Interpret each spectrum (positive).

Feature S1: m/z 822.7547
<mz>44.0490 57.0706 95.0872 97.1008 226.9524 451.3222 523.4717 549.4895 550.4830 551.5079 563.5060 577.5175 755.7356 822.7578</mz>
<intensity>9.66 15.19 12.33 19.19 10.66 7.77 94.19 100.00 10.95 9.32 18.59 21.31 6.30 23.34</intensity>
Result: [M+NH4]+ of TG 48:1, C51H96O6 (rule-based lipid annotation).
Peaks:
  44.0490 C2H6N+
  57.0706 C4H9+
  97.1008 C7H13+
  523.4717 C33H63O4+
  549.4895 C35H65O4+
  550.4830 C34H64NO4+
  563.5060 C36H67O4+
  577.5175 C37H69O4+
  822.7578 C51H100NO6+ precursor

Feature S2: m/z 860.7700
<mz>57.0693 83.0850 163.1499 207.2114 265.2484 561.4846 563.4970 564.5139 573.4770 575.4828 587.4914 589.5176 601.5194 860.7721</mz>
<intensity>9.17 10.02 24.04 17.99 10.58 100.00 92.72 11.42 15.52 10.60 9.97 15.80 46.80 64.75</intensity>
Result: triacylglycerol; TG 51:3; C54H98O6; [M+NH4]+.
Peaks:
  57.0693 C4H9+
  83.0850 C6H11+
  207.2114 C15H27+
  561.4846 C36H65O4+
  589.5176 C38H69O4+
  601.5194 C39H69O4+
  860.7721 C54H102NO6+ precursor

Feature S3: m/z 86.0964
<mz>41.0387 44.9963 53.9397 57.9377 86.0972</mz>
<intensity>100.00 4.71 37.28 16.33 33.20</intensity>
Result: Composition C5H12N+; not identified further. Confidence 0.94.
Peaks:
  41.0387 C3H5+ (C2H7N lost)
  86.0972 C5H12N+ precursor

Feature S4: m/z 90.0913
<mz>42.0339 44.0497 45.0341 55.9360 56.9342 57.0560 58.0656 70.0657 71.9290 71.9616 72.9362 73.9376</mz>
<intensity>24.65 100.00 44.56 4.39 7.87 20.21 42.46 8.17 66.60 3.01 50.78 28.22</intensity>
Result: C4H12NO+; most likely C4H11NO as [M+H]+. No structure assigned. Likely class: Organonitrogen compounds. Confidence 0.96.
Chance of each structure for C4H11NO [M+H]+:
  2-(ethylamino)ethanol, CCNCCO 34%
  Dimethylethanolamine, CN(C)CCO 19%
  none of these 47%
Peaks:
  42.0339 C2H4N+ (C2H8O lost)
  44.0497 C2H6N+ (C2H6O lost)
  45.0341 C2H5O+ (C2H7N lost)
  58.0656 C3H8N+ (CH4O lost)

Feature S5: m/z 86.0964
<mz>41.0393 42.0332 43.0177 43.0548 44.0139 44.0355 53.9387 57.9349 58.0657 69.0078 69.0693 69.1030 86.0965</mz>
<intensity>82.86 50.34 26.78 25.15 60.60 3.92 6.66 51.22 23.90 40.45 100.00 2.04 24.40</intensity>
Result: C5H12N+; most likely C5H11N as [M+H]+. No structure assigned. Confidence 0.95.
Chance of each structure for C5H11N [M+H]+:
  Cyclopentylamine, NC1CCCC1 27%
  Piperidine, C1CCNCC1 9%
  none of these 64%
Peaks:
  41.0393 C3H5+ (C2H7N lost)
  42.0332 C2H4N+ (C3H8 lost)
  43.0548 C3H7+ (C2H5N lost)
  58.0657 C3H8N+ (C2H4 lost)
  69.0693 C5H9+ (NH3 lost)
  86.0965 C5H12N+ precursor

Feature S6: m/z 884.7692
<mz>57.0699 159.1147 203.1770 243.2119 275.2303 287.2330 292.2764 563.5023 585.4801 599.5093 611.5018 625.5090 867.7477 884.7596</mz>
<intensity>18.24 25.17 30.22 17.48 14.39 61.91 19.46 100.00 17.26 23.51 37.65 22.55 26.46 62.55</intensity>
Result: Precursor ion composition C56H102NO6+; no structure assigned.
Peaks:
  57.0699 C4H9+
  243.2119 C18H27+
  563.5023 C36H67O4+
  611.5018 C40H67O4+
  867.7477 C56H99O6+ (NH3 lost)
  884.7596 C56H102NO6+ precursor

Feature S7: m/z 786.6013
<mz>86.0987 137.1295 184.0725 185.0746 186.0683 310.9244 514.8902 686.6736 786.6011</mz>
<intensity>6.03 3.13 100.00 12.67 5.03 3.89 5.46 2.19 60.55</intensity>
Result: [M+H]+ of PC 36:2, C44H84NO8P (rule-based lipid annotation).
Peaks:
  184.0725 C5H15NO4P+
  786.6011 C44H85NO8P+ precursor

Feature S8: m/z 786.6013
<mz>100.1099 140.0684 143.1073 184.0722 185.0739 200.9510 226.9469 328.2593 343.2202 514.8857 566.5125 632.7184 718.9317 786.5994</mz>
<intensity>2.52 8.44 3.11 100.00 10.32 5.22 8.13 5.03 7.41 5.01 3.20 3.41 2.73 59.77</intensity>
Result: Level 3: PC 36:2 | C44H84NO8P | [M+H]+.
Peaks:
  184.0722 C5H15NO4P+
  786.5994 C44H85NO8P+ precursor

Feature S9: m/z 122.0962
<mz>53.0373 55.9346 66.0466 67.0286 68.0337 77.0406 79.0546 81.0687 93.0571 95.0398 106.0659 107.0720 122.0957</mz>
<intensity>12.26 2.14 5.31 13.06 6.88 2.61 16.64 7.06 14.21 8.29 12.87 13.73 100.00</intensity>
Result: Composition C8H12N+; not identified further. Confidence 1.00.
Peaks:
  53.0373 C4H5+ (C4H7N lost)
  79.0546 C6H7+ (C2H5N lost)
  81.0687 C6H9+ (C2H3N lost)
  106.0659 C7H8N+ (CH4 lost)
  122.0957 C8H12N+ precursor

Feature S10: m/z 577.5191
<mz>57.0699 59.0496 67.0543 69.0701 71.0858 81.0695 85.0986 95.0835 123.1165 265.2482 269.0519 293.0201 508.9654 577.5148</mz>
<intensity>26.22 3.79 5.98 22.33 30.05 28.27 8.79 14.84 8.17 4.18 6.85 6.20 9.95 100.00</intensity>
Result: Composition C37H69O4+; not identified further. Confidence 0.94.
Peaks:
  57.0699 C4H9+
  59.0496 C3H7O+
  67.0543 C5H7+
  69.0701 C5H9+
  71.0858 C5H11+
  81.0695 C6H9+
  123.1165 C9H15+
  577.5148 C37H69O4+ precursor

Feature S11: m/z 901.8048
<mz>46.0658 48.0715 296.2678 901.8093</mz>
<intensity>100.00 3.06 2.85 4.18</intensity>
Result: Unknown.

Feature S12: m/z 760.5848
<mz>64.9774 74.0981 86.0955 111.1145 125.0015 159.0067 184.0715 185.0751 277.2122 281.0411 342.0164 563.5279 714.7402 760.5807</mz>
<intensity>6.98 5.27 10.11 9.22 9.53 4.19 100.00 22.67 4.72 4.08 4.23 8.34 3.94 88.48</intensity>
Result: phosphatidylcholine; PC 34:1; C42H82NO8P; [M+H]+.
Peaks:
  86.0955 C5H12N+
  184.0715 C5H15NO4P+
  281.0411 C9H14O8P+
  760.5807 C42H83NO8P+ precursor

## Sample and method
Organism: Homo sapiens
Instrument: 6545 Q-TOF LC/MS
Data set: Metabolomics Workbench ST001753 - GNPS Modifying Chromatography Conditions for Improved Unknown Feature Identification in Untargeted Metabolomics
Keywords: GNPS
